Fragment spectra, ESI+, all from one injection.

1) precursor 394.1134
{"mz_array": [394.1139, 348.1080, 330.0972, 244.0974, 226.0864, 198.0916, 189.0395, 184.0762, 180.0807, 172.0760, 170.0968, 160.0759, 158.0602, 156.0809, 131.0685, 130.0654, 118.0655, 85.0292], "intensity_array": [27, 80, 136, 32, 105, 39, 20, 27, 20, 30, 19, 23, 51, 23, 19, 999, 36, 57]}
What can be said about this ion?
Composition C18H20NO9+; not identified further. (p = 0.97). Collision energy 27.5.
Peak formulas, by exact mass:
  394.1139 C18H20NO9+ (precursor)
  348.1080 C17H18NO7+
  330.0972 C17H16NO6+
  226.0864 C14H12NO2+
  158.0602 C10H8NO+
  130.0654 C9H8N+
  85.0292 C4H5O2+

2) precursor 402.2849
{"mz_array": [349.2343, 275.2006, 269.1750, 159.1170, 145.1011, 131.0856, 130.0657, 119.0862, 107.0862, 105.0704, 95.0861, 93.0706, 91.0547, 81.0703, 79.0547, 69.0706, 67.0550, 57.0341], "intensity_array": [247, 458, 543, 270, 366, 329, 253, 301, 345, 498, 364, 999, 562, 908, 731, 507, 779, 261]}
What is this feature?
Composition C21H40NO6+; not identified further. (p = 1.00). Collision energy 27.5.
Peak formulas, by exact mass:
  275.2006 C18H27O2+
  269.1750 C15H25O4+
  159.1170 C12H15+
  145.1011 C11H13+
  131.0856 C10H11+
  119.0862 C9H11+
  107.0862 C8H11+
  105.0704 C8H9+
  95.0861 C7H11+
  93.0706 C7H9+
  91.0547 C7H7+
  81.0703 C6H9+
  79.0547 C6H7+
  69.0706 C5H9+
  67.0550 C5H7+
  57.0341 C3H5O+

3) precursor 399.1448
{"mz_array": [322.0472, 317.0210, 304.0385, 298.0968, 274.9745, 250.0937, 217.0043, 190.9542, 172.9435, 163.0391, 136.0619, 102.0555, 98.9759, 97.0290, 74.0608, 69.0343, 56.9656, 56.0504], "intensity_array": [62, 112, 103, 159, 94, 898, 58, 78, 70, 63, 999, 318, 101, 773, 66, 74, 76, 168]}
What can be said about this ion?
Composition C15H23N6O5S+; not identified further. Likely class: 5'-deoxyribonucleosides. (p = 1.00). Collision energy 27.5.
Peak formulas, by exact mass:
  298.0968 C11H16N5O3S+
  250.0937 C10H12N5O3+
  136.0619 C5H6N5+
  102.0555 C4H8NO2+
  98.9759 H3O4S+
  97.0290 C5H5O2+
  74.0608 C3H8NO+
  69.0343 C4H5O+
  56.0504 C3H6N+

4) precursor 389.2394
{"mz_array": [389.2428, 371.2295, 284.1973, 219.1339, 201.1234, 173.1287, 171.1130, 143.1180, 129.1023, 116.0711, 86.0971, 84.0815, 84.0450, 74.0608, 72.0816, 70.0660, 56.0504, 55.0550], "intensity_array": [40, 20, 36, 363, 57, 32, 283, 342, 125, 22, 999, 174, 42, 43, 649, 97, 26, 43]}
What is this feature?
Ion C17H33N4O6+, likely [M+H]+ of C17H32N4O6; structure open. Likely class: Polypeptides. (p = 0.98). Collision energy 27.5.
Peak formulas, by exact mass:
  389.2428 C17H33N4O6+ (precursor)
  219.1339 C9H19N2O4+
  201.1234 C9H17N2O3+
  171.1130 C8H15N2O2+
  143.1180 C7H15N2O+
  129.1023 C6H13N2O+
  86.0971 C5H12N+
  84.0815 C5H10N+
  84.0450 C4H6NO+
  74.0608 C3H8NO+
  72.0816 C4H10N+
  70.0660 C4H8N+
  55.0550 C4H7+

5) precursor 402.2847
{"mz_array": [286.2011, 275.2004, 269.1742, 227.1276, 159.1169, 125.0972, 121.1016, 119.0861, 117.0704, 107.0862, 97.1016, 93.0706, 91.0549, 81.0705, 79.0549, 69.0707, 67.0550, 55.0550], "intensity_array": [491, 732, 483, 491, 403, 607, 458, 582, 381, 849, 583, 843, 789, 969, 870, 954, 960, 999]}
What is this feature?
Composition C21H40NO6+; not identified further. (p = 1.00). Collision energy 27.5.
Peak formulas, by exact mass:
  286.2011 C15H28NO4+
  275.2004 C18H27O2+
  227.1276 C12H19O4+
  159.1169 C12H15+
  125.0972 C8H13O+
  121.1016 C9H13+
  119.0861 C9H11+
  117.0704 C9H9+
  107.0862 C8H11+
  97.1016 C7H13+
  93.0706 C7H9+
  91.0549 C7H7+
  81.0705 C6H9+
  79.0549 C6H7+
  69.0707 C5H9+
  67.0550 C5H7+
  55.0550 C4H7+

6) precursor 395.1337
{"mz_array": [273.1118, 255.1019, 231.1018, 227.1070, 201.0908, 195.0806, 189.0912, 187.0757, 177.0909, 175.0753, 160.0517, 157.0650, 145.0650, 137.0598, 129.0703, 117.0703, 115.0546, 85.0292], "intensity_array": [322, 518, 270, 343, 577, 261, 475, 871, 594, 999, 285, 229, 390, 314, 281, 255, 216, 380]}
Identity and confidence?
Composition C19H23O9+; not identified further. (p = 0.99). Collision energy 27.5.
Peak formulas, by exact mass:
  255.1019 C16H15O3+
  231.1018 C14H15O3+
  227.1070 C15H15O2+
  201.0908 C13H13O2+
  195.0806 C14H11O+
  189.0912 C12H13O2+
  187.0757 C12H11O2+
  177.0909 C11H13O2+
  175.0753 C11H11O2+
  160.0517 C10H8O2+•
  157.0650 C11H9O+
  145.0650 C10H9O+
  137.0598 C8H9O2+
  129.0703 C10H9+
  117.0703 C9H9+
  115.0546 C9H7+
  85.0292 C4H5O2+

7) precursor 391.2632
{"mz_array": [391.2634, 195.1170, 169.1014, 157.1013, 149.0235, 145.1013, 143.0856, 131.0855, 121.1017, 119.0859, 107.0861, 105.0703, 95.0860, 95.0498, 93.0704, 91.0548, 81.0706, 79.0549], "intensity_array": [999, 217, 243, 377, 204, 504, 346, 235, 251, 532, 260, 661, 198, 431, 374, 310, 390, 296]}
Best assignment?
Ion formula probably C27H35O2+. (p = 0.81). Collision energy 27.5.
Peak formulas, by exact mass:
  391.2634 C27H35O2+ (precursor)
  195.1170 C15H15+
  169.1014 C13H13+
  157.1013 C12H13+
  145.1013 C11H13+
  143.0856 C11H11+
  131.0855 C10H11+
  121.1017 C9H13+
  119.0859 C9H11+
  107.0861 C8H11+
  105.0703 C8H9+
  95.0860 C7H11+
  95.0498 C6H7O+
  93.0704 C7H9+
  91.0548 C7H7+
  81.0706 C6H9+
  79.0549 C6H7+

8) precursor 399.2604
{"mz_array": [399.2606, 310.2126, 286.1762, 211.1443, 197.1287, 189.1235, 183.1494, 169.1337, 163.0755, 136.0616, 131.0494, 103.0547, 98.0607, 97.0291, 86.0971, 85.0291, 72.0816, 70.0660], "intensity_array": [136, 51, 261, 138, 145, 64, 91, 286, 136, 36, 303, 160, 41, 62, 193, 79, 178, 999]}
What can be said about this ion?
Ion C19H35N4O5+, likely [M+H]+ of C19H34N4O5; structure open. Likely class: Polypeptides. (p = 1.00). Collision energy 27.5.
Peak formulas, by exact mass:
  399.2606 C19H35N4O5+ (precursor)
  310.2126 C16H28N3O3+
  286.1762 C13H24N3O4+
  211.1443 C11H19N2O2+
  197.1287 C10H17N2O2+
  189.1235 C8H17N2O3+
  183.1494 C10H19N2O+
  169.1337 C9H17N2O+
  163.0755 C10H11O2+
  131.0494 C9H7O+
  103.0547 C8H7+
  98.0607 C5H8NO+
  97.0291 C5H5O2+
  86.0971 C5H12N+
  85.0291 C4H5O2+
  72.0816 C4H10N+
  70.0660 C4H8N+
Candidates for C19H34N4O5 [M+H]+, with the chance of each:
  CCC(C)C(N)C(=O)N1CCCC1C(=O)NC(C(=O)NC(C)C(=O)O)C(C)C (in silico) (21%)
  other (79%)

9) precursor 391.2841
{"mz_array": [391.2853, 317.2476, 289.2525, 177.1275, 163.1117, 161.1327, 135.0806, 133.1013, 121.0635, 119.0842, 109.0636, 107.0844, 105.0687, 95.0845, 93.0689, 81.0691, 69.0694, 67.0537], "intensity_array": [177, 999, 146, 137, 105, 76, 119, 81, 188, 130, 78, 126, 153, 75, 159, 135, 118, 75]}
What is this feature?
Composition C24H39O4+; not identified further. (p = 0.98). Collision energy 27.5.
Peak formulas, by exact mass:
  391.2853 C24H39O4+ (precursor)
  317.2476 C21H33O2+
  289.2525 C20H33O+
  177.1275 C12H17O+
  163.1117 C11H15O+
  161.1327 C12H17+
  135.0806 C9H11O+
  133.1013 C10H13+
  81.0691 C6H9+
  69.0694 C5H9+
  67.0537 C5H7+

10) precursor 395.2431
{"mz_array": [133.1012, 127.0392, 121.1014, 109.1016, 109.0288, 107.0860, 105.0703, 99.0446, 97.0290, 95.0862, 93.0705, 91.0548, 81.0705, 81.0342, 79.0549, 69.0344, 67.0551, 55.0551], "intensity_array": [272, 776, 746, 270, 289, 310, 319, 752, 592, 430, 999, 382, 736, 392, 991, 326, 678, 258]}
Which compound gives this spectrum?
Composition C22H35O6+; not identified further. (p = 0.99). Collision energy 27.5.
Peak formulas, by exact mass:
  133.1012 C10H13+
  127.0392 C6H7O3+
  121.1014 C9H13+
  109.1016 C8H13+
  109.0288 C6H5O2+
  107.0860 C8H11+
  105.0703 C8H9+
  99.0446 C5H7O2+
  97.0290 C5H5O2+
  95.0862 C7H11+
  93.0705 C7H9+
  91.0548 C7H7+
  81.0705 C6H9+
  81.0342 C5H5O+
  79.0549 C6H7+
  69.0344 C4H5O+
  67.0551 C5H7+
  55.0551 C4H7+

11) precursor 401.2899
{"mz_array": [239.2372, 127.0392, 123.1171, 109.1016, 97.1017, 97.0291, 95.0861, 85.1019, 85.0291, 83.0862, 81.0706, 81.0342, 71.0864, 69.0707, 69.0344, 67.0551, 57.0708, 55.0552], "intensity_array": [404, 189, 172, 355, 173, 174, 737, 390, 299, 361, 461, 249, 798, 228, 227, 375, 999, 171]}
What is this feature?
Composition C22H41O6+; not identified further. (p = 1.00). Collision energy 27.5.
Peak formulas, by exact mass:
  239.2372 C16H31O+
  127.0392 C6H7O3+
  123.1171 C9H15+
  109.1016 C8H13+
  97.1017 C7H13+
  97.0291 C5H5O2+
  95.0861 C7H11+
  85.1019 C6H13+
  85.0291 C4H5O2+
  83.0862 C6H11+
  81.0706 C6H9+
  81.0342 C5H5O+
  71.0864 C5H11+
  69.0707 C5H9+
  69.0344 C4H5O+
  67.0551 C5H7+
  57.0708 C4H9+
  55.0552 C4H7+

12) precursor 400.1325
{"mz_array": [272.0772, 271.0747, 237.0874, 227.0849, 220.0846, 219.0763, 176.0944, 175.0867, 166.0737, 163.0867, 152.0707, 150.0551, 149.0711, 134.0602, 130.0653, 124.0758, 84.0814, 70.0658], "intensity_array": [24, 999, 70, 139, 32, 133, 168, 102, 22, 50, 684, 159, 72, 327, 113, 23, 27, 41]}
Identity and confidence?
Formula only (level 4): C20H21N3O4S, [M+H]+. Collision energy 27.5.
Peak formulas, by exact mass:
  237.0874 C11H13N2O4+
  227.0849 C10H15N2O2S+
  219.0763 C11H11N2O3+
  176.0944 C10H12N2O+•
  175.0867 C10H11N2O+
  163.0867 C9H11N2O+
  152.0707 C8H10NO2+
  150.0551 C8H8NO2+
  149.0711 C8H9N2O+
  134.0602 C8H8NO+
  130.0653 C9H8N+
  70.0658 C4H8N+

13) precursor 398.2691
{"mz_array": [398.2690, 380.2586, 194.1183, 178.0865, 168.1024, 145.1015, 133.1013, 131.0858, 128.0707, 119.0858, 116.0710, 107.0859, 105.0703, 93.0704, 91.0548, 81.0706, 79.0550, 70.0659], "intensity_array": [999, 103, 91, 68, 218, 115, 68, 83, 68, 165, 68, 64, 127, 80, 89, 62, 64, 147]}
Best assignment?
Composition C25H36NO3+; not identified further. (p = 0.99). Collision energy 27.5.
Peak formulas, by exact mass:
  398.2690 C25H36NO3+ (precursor)
  380.2586 C25H34NO2+
  194.1183 C11H16NO2+
  178.0865 C10H12NO2+
  168.1024 C9H14NO2+
  145.1015 C11H13+
  133.1013 C10H13+
  131.0858 C10H11+
  128.0707 C6H10NO2+
  119.0858 C9H11+
  116.0710 C5H10NO2+
  107.0859 C8H11+
  105.0703 C8H9+
  93.0704 C7H9+
  91.0548 C7H7+
  81.0706 C6H9+
  79.0550 C6H7+
  70.0659 C4H8N+

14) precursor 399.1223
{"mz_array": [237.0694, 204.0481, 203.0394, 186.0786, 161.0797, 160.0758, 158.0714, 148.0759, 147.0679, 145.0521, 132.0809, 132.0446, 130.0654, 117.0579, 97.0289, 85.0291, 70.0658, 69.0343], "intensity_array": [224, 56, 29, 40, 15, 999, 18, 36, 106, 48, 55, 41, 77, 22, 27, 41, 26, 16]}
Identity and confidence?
Ion C17H23N2O7S+, likely [M+H]+ of C17H22N2O7S; structure open. (p = 0.97). Collision energy 27.5.
Peak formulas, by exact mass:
  237.0694 C11H13N2O2S+
  204.0481 C11H10NOS+
  160.0758 C10H10NO+
  147.0679 C9H9NO+•
  132.0809 C9H10N+
  132.0446 C8H6NO+
  130.0654 C9H8N+
  85.0291 C4H5O2+
Candidates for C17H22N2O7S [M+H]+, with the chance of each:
  COc1cccc2[nH]cc(CC(=NO)SC3OC(CO)C(O)C(O)C3O)c12 (49%)
  other (51%)

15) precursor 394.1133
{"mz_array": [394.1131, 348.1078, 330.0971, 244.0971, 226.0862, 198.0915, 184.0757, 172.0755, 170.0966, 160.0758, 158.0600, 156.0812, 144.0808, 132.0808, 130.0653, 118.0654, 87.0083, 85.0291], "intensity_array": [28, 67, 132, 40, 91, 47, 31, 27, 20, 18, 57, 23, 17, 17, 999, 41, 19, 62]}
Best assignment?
Composition C18H20NO9+; not identified further. (p = 0.97). Collision energy 27.5.
Peak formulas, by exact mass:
  394.1131 C18H20NO9+ (precursor)
  348.1078 C17H18NO7+
  330.0971 C17H16NO6+
  244.0971 C14H14NO3+
  226.0862 C14H12NO2+
  198.0915 C13H12NO+
  158.0600 C10H8NO+
  130.0653 C9H8N+
  118.0654 C8H8N+
  85.0291 C4H5O2+

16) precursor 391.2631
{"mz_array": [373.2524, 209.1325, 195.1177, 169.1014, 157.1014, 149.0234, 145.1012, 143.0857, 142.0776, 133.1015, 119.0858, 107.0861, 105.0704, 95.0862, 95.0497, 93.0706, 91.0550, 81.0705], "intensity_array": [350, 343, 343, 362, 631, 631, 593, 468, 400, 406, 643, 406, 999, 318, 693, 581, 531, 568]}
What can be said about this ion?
Ion formula probably C27H35O2+. (p = 0.81). Collision energy 27.5.
Peak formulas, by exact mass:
  373.2524 C27H33O+
  209.1325 C16H17+
  195.1177 C15H15+
  169.1014 C13H13+
  157.1014 C12H13+
  145.1012 C11H13+
  143.0857 C11H11+
  142.0776 C11H10+•
  133.1015 C10H13+
  119.0858 C9H11+
  107.0861 C8H11+
  105.0704 C8H9+
  95.0862 C7H11+
  95.0497 C6H7O+
  93.0706 C7H9+
  91.0550 C7H7+
  81.0705 C6H9+

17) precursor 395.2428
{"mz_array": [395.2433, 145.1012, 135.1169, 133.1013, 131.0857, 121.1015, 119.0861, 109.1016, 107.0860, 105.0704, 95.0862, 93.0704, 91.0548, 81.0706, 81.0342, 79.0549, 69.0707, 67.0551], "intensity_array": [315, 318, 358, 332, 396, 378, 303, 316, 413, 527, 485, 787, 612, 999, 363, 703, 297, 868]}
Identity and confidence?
Composition C22H35O6+; not identified further. (p = 0.99). Collision energy 27.5.
Peak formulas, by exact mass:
  395.2433 C22H35O6+ (precursor)
  145.1012 C11H13+
  135.1169 C10H15+
  133.1013 C10H13+
  131.0857 C10H11+
  121.1015 C9H13+
  119.0861 C9H11+
  109.1016 C8H13+
  107.0860 C8H11+
  105.0704 C8H9+
  95.0862 C7H11+
  93.0704 C7H9+
  91.0548 C7H7+
  81.0706 C6H9+
  81.0342 C5H5O+
  79.0549 C6H7+
  69.0707 C5H9+
  67.0551 C5H7+

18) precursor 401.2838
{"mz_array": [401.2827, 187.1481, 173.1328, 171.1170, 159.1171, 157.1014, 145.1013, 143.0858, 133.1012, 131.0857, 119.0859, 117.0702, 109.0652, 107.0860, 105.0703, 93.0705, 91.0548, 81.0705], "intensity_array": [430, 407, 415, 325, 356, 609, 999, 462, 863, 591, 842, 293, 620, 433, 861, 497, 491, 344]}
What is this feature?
Precursor ion composition C29H37O+; no structure assigned. Collision energy 27.5.
Peak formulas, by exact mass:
  401.2827 C29H37O+ (precursor)
  187.1481 C14H19+
  173.1328 C13H17+
  171.1170 C13H15+
  159.1171 C12H15+
  157.1014 C12H13+
  145.1013 C11H13+
  143.0858 C11H11+
  133.1012 C10H13+
  131.0857 C10H11+
  119.0859 C9H11+
  117.0702 C9H9+
  109.0652 C7H9O+
  107.0860 C8H11+
  105.0703 C8H9+
  93.0705 C7H9+
  91.0548 C7H7+
  81.0705 C6H9+

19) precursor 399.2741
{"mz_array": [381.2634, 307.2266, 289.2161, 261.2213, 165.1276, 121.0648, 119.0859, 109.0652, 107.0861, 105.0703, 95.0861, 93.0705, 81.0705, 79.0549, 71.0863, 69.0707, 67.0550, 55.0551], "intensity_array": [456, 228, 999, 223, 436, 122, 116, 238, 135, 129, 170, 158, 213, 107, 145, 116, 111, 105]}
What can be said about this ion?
Ion C22H39O6+, likely [M+H]+ of C22H38O6; structure open. (p = 0.85). Collision energy 27.5.
Peak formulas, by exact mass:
  381.2634 C22H37O5+
  307.2266 C19H31O3+
  289.2161 C19H29O2+
  261.2213 C18H29O+
  165.1276 C11H17O+
  121.0648 C8H9O+
  119.0859 C9H11+
  109.0652 C7H9O+
  107.0861 C8H11+
  105.0703 C8H9+
  95.0861 C7H11+
  93.0705 C7H9+
  81.0705 C6H9+
  79.0549 C6H7+
  71.0863 C5H11+
  69.0707 C5H9+
  67.0550 C5H7+
  55.0551 C4H7+

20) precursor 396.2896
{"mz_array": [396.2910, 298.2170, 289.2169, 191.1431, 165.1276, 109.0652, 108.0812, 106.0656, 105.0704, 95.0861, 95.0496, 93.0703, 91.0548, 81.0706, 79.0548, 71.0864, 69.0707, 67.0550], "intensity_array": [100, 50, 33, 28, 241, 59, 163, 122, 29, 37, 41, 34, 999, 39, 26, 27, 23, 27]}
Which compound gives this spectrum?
Composition C26H38NO2+; not identified further. (p = 0.98). Collision energy 27.5.
Peak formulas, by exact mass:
  396.2910 C26H38NO2+ (precursor)
  298.2170 C20H28NO+
  165.1276 C11H17O+
  109.0652 C7H9O+
  108.0812 C7H10N+
  106.0656 C7H8N+
  95.0496 C6H7O+
  91.0548 C7H7+

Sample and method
Organism listed for the study: Raphanus sativus
Mass spectrometer: Q Exactive
Dataset: Reference metabolome of Raphanus sativus, several tissues, redundant spectra removed
